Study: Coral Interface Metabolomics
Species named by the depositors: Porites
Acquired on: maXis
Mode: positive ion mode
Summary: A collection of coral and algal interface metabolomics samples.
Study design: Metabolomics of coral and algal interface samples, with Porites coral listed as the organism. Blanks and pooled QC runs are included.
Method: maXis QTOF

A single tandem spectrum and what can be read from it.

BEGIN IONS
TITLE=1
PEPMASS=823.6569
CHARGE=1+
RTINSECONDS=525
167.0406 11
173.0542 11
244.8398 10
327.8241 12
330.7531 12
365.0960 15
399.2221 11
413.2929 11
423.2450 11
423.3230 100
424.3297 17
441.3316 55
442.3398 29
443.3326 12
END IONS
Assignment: Ion formula C54H88NaO4+; adduct and structure open. (p = 0.96).
Fragment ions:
- 423.3230 C27H44NaO2+
- 424.3297 C27H45NaO2+•
- 441.3316 C27H46NaO3+
- 442.3398 C27H47NaO3+•
- 443.3326 C32H43O+
